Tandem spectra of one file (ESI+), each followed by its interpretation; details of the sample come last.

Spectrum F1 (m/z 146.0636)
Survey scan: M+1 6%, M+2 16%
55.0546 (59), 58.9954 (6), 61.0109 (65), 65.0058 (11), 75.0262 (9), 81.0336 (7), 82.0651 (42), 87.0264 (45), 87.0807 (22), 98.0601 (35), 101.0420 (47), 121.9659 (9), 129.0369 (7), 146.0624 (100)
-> Composition C6H12NOS+; not identified further. RT 277 s. Energy setting: 30.
Peak assignments: 55.0546 C4H7+ (loss of C2H5NOS); 58.9954 C2H3S+ (loss of C4H9NO); 61.0109 C2H5S+ (loss of C4H7NO); 65.0058 CH5OS+ (loss of C5H7N); 75.0262 C3H7S+ (loss of C3H5NO); 81.0336 C5H5O+ (loss of CH7NS); 82.0651 C5H8N+ (loss of CH4OS); 87.0264 C4H7S+ (loss of C2H5NO); 87.0807 C5H11O+ (loss of CHNS); 98.0601 C5H8NO+ (loss of CH4S); 101.0420 C5H9S+ (loss of CH3NO); 129.0369 C6H9OS+ (loss of NH3); 146.0624 precursor

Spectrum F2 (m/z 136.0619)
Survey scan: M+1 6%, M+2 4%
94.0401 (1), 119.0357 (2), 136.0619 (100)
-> Composition C5H6N5+; not identified further. RT 277 s. Energy setting: 30.
Peak assignments: 94.0401 C4H4N3+ (loss of CH2N2); 119.0357 C5H3N4+ (loss of NH3); 136.0619 precursor

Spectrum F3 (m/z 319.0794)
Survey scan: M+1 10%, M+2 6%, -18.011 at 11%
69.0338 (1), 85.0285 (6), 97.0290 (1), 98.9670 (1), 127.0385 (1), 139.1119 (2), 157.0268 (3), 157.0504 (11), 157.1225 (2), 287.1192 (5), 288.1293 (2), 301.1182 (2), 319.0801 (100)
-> C11H20KO8+; most likely C11H20O8 as [M+K]+. No structure assigned. This ion alone may not settle the call. RT 277 s. Energy setting: 30.
Peak assignments: 69.0338 C4H5O+; 85.0285 C4H5O2+; 97.0290 C5H5O2+; 127.0385 C6H7O3+; 139.1119 C9H15O+; 157.0268 C5H10KO3+; 157.0504 C7H9O4+; 157.1225 C9H17O2+; 319.0801 precursor

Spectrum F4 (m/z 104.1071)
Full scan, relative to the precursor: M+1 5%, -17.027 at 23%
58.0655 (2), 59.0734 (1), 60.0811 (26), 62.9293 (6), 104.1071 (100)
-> [M]+ of C5H14NO: Choline, C[N+](C)(C)CCO. RT 277 s. Energy setting: 30.
Chance of each structure for C5H14NO [M]+: 92% Choline, C[N+](C)(C)CCO; 8% something else
Peak assignments: 58.0655 C3H8N+ dimethyliminium; 60.0811 C3H10N+ protonated trimethylamine; 104.1071 precursor

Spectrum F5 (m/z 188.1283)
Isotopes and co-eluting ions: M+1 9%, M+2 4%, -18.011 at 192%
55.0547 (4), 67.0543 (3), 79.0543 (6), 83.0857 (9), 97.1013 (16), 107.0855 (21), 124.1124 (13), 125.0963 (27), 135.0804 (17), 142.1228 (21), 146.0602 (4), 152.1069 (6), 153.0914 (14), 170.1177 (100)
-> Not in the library, but it fragments like Azelaic acid (O=C(O)CCCCCCCC(=O)O) offset by -0.9840 = +HN -O. Formula C9H17NO3, [M+H]+. The link is tentative. RT 278 s. Energy setting: 30.
Peak assignments: 55.0547 C4H7+; 67.0543 C5H7+; 79.0543 C6H7+; 83.0857 C6H11+; 97.1013 C7H13+ (loss of C2H5NO3); 107.0855 C8H11+ (loss of CH7NO3); 124.1124 C8H14N+ (loss of CH2O2 + H2O); 125.0963 C8H13O+ (loss of CH5NO2); 135.0804 C9H11O+ (loss of 2 H2O + NH3); 142.1228 C8H16NO+ (loss of CH2O2); 152.1069 C9H14NO+ (loss of 2 H2O); 153.0914 C9H13O2+ (loss of H2O + NH3); 170.1177 C9H16NO2+ (loss of H2O)

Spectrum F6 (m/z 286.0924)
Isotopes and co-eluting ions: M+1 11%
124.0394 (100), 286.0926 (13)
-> Composition C12H16NO7+; not identified further. RT 278 s. Energy setting: 30.
Chance of each structure: 30% N-Glucosylnicotinate, O=C(O)c1ccc[n+](C2OC(CO)C(O)C(O)C2O)c1 as [M]+; 5% Buchananine, O=C(OCC1OC(O)C(O)C(O)C1O)c1cccnc1 as [M+H]+; 3% O=C(OC1OC(CO)C(O)C(O)C1O)c1cccnc1 as [M+H]+ (in silico); 62% something else
Peak assignments: 124.0394 C6H6NO2+; 286.0926 precursor

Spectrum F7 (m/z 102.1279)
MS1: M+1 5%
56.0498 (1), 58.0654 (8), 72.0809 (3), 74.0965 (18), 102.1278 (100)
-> C6H16N+; most likely C6H15N as [M+H]+. No structure assigned. RT 278 s. Energy setting: 30.
Chance of each structure for C6H15N [M+H]+: 45% Triethylamine, CCN(CC)CC; 55% something else
Peak assignments: 58.0654 C3H8N+ (loss of C3H8); 72.0809 C4H10N+ (loss of C2H6); 74.0965 C4H12N+ (loss of C2H4); 102.1278 precursor

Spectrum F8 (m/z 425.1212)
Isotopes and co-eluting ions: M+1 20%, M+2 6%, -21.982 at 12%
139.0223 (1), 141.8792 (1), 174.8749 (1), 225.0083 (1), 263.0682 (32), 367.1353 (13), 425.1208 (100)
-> C18H26KO9+; most likely C18H26O9 as [M+K]+. No structure assigned. This ion alone may not settle the call. RT 278 s. Energy setting: 30.
Peak assignments: 263.0682 C12H16KO4+; 425.1208 precursor

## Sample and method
Species: Arabidopsis thaliana
MS platform: Thermo Q Exactive HF hybrid Orbitrap
Method: HILIC amide, positive mode
Material: plant tissue
Study: Arabidopsis Nit1 knockout metabolomics
Repository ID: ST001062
